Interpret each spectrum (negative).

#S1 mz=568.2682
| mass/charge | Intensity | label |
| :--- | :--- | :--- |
| 78.9578 | 54 |  |
| 152.9950 | 999 | C3H6O5P- |
| 171.0056 | 63 | C3H8O6P- |
| 327.2337 | 33 |  |
| 481.2364 | 297 | C25H38O7P- |
| 568.2713 | 71 | precursor |
Assignment: Ion formula C28H43NO9P-; adduct and structure open. Class: Glycerophospholipids. Confidence 1.00. Eluted at 1.5 min. CE 25.

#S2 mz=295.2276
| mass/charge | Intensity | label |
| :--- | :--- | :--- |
| 158.9752 | 8 |  |
| 195.1376 | 9 |  |
| 197.2477 | 7 |  |
| 209.1535 | 17 | C13H21O2- |
| 223.1688 | 16 |  |
| 226.8177 | 21 |  |
| 237.1852 | 16 | C15H25O2- |
| 251.2015 | 8 | C16H27O2- |
| 277.2169 | 90 | C18H29O2- |
| 295.2274 | 999 | precursor |
Assignment: Ion formula C18H31O3-; adduct and structure open. Class: Fatty Acyls. Confidence 1.00. Eluted at 1.4 min. CE 25.

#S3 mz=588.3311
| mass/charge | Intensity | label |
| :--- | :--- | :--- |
| 242.0797 | 64 | C7H17NO6P- |
| 259.2437 | 37 |  |
| 260.2461 | 49 |  |
| 301.2190 | 52 |  |
| 303.2329 | 746 | C20H31O2- |
| 304.2363 | 832 |  |
| 305.2393 | 999 |  |
| 528.3079 | 64 | C27H47NO7P- |
| 529.3125 | 101 |  |
| 530.3154 | 860 |  |
Assignment: [M+HCOO]- of LPC 20:4, C28H50NO7P (rule-based lipid annotation). The chain is known only by its carbons and double bonds. Eluted at 1.5 min. CE 25.

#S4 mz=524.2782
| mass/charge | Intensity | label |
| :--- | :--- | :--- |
| 140.0111 | 27 |  |
| 196.0374 | 35 |  |
| 214.0481 | 94 | C5H13NO6P- |
| 229.1959 | 67 | C17H25- |
| 283.2430 | 449 | C21H31- |
| 327.2328 | 999 | C22H31O2- |
| 524.2780 | 200 | precursor |
Assignment: lysophosphatidylethanolamine; LPE 22:6; C27H44NO7P; [M-H]-. Eluted at 1.5 min. CE 25.

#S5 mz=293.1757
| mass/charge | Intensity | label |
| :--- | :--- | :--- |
| 193.1591 | 36 |  |
| 220.1463 | 174 | C14H20O2-• |
| 221.1290 | 27 |  |
| 221.1541 | 809 | C14H21O2- |
| 235.1697 | 35 |  |
| 236.1051 | 999 | C13H16O4-• |
| 236.1329 | 32 |  |
| 249.1852 | 47 | C16H25O2- |
| 275.2010 | 139 |  |
| 293.1763 | 286 | precursor |
Assignment: Ion formula C17H25O4-; adduct and structure open. Confidence 1.00. Eluted at 1.4 min. CE 25.

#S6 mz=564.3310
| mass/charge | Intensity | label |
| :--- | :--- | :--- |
| 242.0796 | 27 |  |
| 279.2328 | 999 | C18H31O2- |
| 504.3096 | 422 | C25H47NO7P- |
Assignment: Likely formula C26H50NO7P ([M+HCOO]-, ion C27H51NO9P-). Class: Glycerophospholipids. Confidence 1.00. Eluted at 1.5 min. CE 25.

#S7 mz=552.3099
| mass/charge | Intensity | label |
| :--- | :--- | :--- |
| 78.9579 | 20 |  |
| 168.0425 | 29 |  |
| 224.0690 | 97 | C7H15NO5P- |
| 229.1959 | 71 | C17H25- |
| 242.0797 | 107 | C7H17NO6P- |
| 249.1856 | 20 |  |
| 283.2430 | 457 | C21H31- |
| 327.2327 | 999 | C22H31O2- |
| 552.3098 | 295 | precursor |
Assignment: Ion formula C29H47NO7P-; adduct and structure open. Class: Glycerophospholipids. Confidence 0.97. Eluted at 1.6 min. CE 25.

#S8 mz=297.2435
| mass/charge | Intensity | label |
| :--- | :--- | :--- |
| 128.9583 | 58 |  |
| 177.8768 | 39 |  |
| 182.0549 | 35 |  |
| 253.2165 | 174 | C16H29O2- |
| 297.2427 | 999 | precursor |
Assignment: Ion formula C18H33O3-; adduct and structure open. Confidence 0.93. Eluted at 1.4 min. CE 25.

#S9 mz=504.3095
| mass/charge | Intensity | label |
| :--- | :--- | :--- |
| 242.0797 | 28 |  |
| 279.2327 | 999 | C18H31O2- |
| 504.3097 | 121 | precursor |
Assignment: Likely formula C25H48NO7P ([M-H]-, ion C25H47NO7P-). Class: Glycerophospholipids. Confidence 0.98. Eluted at 1.6 min. CE 25.
Candidates for C25H48NO7P [M-H]-, with the chance of each: 0.13 CCCCCC=CCC=CCCCCCCCC(=O)OCC(O)COP(=O)(O)OCCN(C)C (in silico) | 0.13 CCCCCC=CCC=CCCCCCCCC(=O)OC(CO)COP(=O)(O)OCCN(C)C | 0.74 something else

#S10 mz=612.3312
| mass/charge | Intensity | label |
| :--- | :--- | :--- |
| 224.0689 | 70 | C7H15NO5P- |
| 229.1958 | 49 | C17H25- |
| 242.0795 | 71 | C7H17NO6P- |
| 283.2430 | 359 | C21H31- |
| 327.2329 | 999 | C22H31O2- |
| 552.3102 | 709 | C29H47NO7P- |
Assignment: Level 3: LPC 22:6 | C30H50NO7P | [M+HCOO]-. Double-bond position and branching are not determined. Eluted at 1.6 min. CE 25.

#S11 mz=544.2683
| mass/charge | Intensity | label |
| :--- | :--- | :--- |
| 78.9579 | 59 |  |
| 152.9950 | 999 | C3H6O5P- |
| 153.0162 | 29 |  |
| 171.0069 | 51 | C3H8O6P- |
| 227.1365 | 50 |  |
| 301.2053 | 32 |  |
| 301.2368 | 30 |  |
| 420.2196 | 33 |  |
| 457.2355 | 258 | C23H38O7P- |
| 544.2707 | 86 | precursor |
Assignment: Ion formula C26H43NO9P-; adduct and structure open. Class: Glycerophospholipids. Confidence 1.00. Eluted at 1.4 min. CE 25.

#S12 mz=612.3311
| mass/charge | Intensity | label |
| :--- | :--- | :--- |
| 224.0688 | 23 |  |
| 229.1961 | 47 | C17H25- |
| 242.0798 | 84 | C7H17NO6P- |
| 283.2431 | 322 | C21H31- |
| 327.2328 | 999 | C22H31O2- |
| 552.3097 | 556 | C29H47NO7P- |
Assignment: Lipid: LPC 22:6 (C30H50NO7P, [M+HCOO]-). Eluted at 1.4 min. CE 25.

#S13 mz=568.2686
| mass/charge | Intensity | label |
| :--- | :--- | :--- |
| 78.9578 | 62 |  |
| 144.8940 | 24 |  |
| 152.9950 | 999 | C3H6O5P- |
| 171.0059 | 64 | C3H8O6P- |
| 227.0377 | 61 |  |
| 301.2186 | 44 |  |
| 481.2356 | 301 | C25H38O7P- |
| 500.3083 | 26 |  |
Assignment: Ion formula C28H43NO9P-; adduct and structure open. Class: Glycerophospholipids. Confidence 1.00. Eluted at 1.4 min. CE 25.

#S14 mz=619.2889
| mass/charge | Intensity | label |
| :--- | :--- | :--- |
| 78.9579 | 26 |  |
| 152.9950 | 425 | C3H6O5P- |
| 223.0004 | 42 | C6H8O7P- |
| 241.0116 | 153 | C6H10O8P- |
| 259.0215 | 16 |  |
| 259.2433 | 34 | C19H31- |
| 303.2329 | 412 | C20H31O2- |
| 315.0483 | 186 | C9H16O10P- |
| 333.0608 | 22 | C16H13O8- |
| 619.2896 | 999 | precursor |
Assignment: Fragments are those of a lysophosphatidylinositol. Mass fits LPI 20:4, C29H49O12P, as [M-H]-. Eluted at 1.5 min. CE 25.

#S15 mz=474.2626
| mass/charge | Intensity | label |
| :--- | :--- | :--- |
| 196.0381 | 58 | C5H11NO5P- |
| 277.1818 | 22 |  |
| 277.2173 | 999 | C18H29O2- |
| 277.2527 | 21 |  |
| 474.2624 | 236 | precursor |
Assignment: Level 3: LPE 18:3 | C23H42NO7P | [M-H]-. Eluted at 1.6 min. CE 25.

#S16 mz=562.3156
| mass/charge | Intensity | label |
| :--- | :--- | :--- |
| 224.0688 | 49 | C7H15NO5P- |
| 242.0795 | 37 |  |
| 277.2171 | 999 | C18H29O2- |
| 502.2940 | 591 | C25H45NO7P- |
Assignment: Lipid: LPC 18:3 (C26H48NO7P, [M+HCOO]-). Eluted at 1.6 min. CE 25.

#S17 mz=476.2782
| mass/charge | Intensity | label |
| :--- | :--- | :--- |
| 214.0482 | 26 |  |
| 279.2328 | 999 | C18H31O2- |
| 476.2783 | 130 | precursor |
Assignment: Likely formula C23H44NO7P ([M-H]-, ion C23H43NO7P-). Class: Glycerophospholipids. Confidence 1.00. Eluted at 1.7 min. CE 25.

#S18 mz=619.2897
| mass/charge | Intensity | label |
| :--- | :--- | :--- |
| 152.9951 | 449 | C3H6O5P- |
| 223.0011 | 44 | C6H8O7P- |
| 226.7538 | 29 |  |
| 241.0121 | 161 | C6H10O8P- |
| 259.2425 | 33 | C19H31- |
| 301.2202 | 40 |  |
| 303.2332 | 417 | C20H31O2- |
| 315.0486 | 201 | C9H16O10P- |
| 583.2010 | 22 |  |
| 619.2896 | 999 | precursor |
Assignment: Lipid: LPI 20:4 (C29H49O12P, [M-H]-). Eluted at 1.7 min. CE 25.

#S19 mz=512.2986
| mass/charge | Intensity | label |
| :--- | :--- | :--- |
| 224.0691 | 94 | C7H15NO5P- |
| 227.2012 | 959 | C14H27O2- |
| 242.0795 | 23 |  |
| 301.2387 | 26 |  |
| 452.2785 | 999 | C21H43NO7P- |
Assignment: lysophosphatidylcholine; LPC 14:0; C22H46NO7P; [M+HCOO]-. Eluted at 1.6 min. CE 25.

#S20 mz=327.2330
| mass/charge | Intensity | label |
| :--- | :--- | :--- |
| 75.0077 | 15 |  |
| 121.1009 | 21 |  |
| 149.1324 | 17 |  |
| 177.1642 | 21 | C13H21- |
| 191.1793 | 15 |  |
| 229.1962 | 96 | C17H25- |
| 249.1837 | 18 |  |
| 283.2433 | 460 | C21H31- |
| 301.2317 | 24 |  |
| 327.2323 | 999 | precursor |
Assignment: Ion formula C22H31O2-; adduct and structure open. May be an in-source fragment. Confidence 0.97. Eluted at 1.5 min. CE 25.

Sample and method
Source: Mus musculus
Mass spectrometer: Thermo Q Exactive Plus Orbitrap
Preparation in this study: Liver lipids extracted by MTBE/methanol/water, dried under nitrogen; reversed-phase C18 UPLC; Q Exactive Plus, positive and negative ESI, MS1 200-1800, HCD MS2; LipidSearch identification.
Material: liver
Genotype: wild type
Treatment: 24 h fasting, no NAC
Method: negative mode, reversed phase C18
Sample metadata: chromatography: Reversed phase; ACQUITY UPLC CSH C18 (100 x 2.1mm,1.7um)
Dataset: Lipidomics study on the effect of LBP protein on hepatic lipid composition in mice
